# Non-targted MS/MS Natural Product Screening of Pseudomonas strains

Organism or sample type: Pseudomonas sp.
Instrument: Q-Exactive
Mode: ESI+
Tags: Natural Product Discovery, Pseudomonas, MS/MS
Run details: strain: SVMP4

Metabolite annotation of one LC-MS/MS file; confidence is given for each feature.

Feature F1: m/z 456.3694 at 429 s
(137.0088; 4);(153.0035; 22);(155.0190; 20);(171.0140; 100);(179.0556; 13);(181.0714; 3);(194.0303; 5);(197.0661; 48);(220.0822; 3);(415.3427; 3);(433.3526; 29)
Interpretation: No annotation.

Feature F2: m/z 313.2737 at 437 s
(76.8779; 3);(76.8829; 3);(81.0705; 16) C6H9+;(83.0862; 12) C6H11+;(85.1019; 18) C6H13+;(89.0608; 3);(90.9131; 2);(95.0860; 21) C7H11+;(97.1016; 7) C7H13+;(103.0756; 4) C5H11O2+;(109.1016; 15) C8H13+;(123.1169; 7) C9H15+;(160.9757; 3);(239.2355; 3);(257.2476; 7) C16H33O2+ loss of C3H4O;(307.7213; 3);(313.2734; 100) C19H37O3+ (precursor)
Interpretation: The ion is C19H37O3+. Class: Glycerolipids.

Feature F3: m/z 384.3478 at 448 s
(81.0705; 17) C6H9+;(83.0863; 25) C6H11+;(85.1019; 9) C6H13+;(95.0860; 20) C7H11+;(97.1017; 27) C7H13+;(100.0764; 8) C5H10NO+;(109.1015; 15) C8H13+;(111.0811; 8) C7H11O+;(111.1174; 15) C8H15+;(114.0921; 7) C6H12NO+;(121.1015; 11) C9H13+;(123.1170; 9) C9H15+;(125.1329; 6) C9H17+;(135.1167; 13) C10H15+;(149.1323; 12) C11H17+;(303.3050; 17) C22H39+ loss of CH7NO3;(321.3154; 31) C22H41O+ loss of CH5NO2;(338.3416; 100) C22H44NO+ loss of CH2O2
Interpretation: C23H46NO3+; most likely C23H45NO3 as [M+H]+. No structure assigned.
Chance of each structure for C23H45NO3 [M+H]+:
23-amino-23-oxotricosanoic acid, NC(=O)CCCCCCCCCCCCCCCCCCCCCC(=O)O (14%)
not listed (86%)

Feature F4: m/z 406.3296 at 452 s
(76.8750; 3);(360.3237; 68) C22H43NNaO+ loss of CH2O2;(406.3293; 100) C23H45NNaO3+ (precursor)
Interpretation: C23H45NNaO3+; most likely C23H45NO3 as [M+Na]+. No structure assigned. This ion alone may not settle the call.

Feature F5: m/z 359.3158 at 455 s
(75.0445; 4) C3H7O2+;(81.0705; 46) C6H9+;(83.0861; 27) C6H11+;(85.1018; 54) C6H13+;(89.0602; 3);(95.0860; 70) C7H11+;(97.1016; 38) C7H13+;(99.1172; 4) C7H15+;(109.1015; 42) C8H13+;(111.1171; 16) C8H15+;(123.1170; 23) C9H15+;(125.1327; 4) C9H17+;(137.1325; 11) C10H17+;(151.1481; 4) C11H19+;(249.2574; 4);(267.2682; 20) C18H35O+ loss of C3H8O3;(285.2788; 11) C18H37O2+ loss of C3H6O2;(341.3049; 100) C21H41O3+ loss of H2O
Interpretation: Level 3: C21H42O4 | [M+H]+ | MG 18:0 or isomer.

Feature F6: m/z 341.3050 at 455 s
(81.0706; 10) C6H9+;(83.0862; 6) C6H11+;(85.1017; 16) C6H13+;(89.0600; 3);(95.0861; 17) C7H11+;(97.1016; 8) C7H13+;(103.0758; 3) C5H11O2+;(109.1018; 8) C8H13+;(111.1172; 3) C8H15+;(123.1169; 4) C9H15+;(125.1322; 2) C9H17+;(136.8582; 1);(241.2255; 1);(267.2688; 2) C18H35O+ loss of C3H6O2;(285.2780; 5);(341.3048; 100) C21H41O3+ (precursor)
Interpretation: The ion is C21H41O3+.
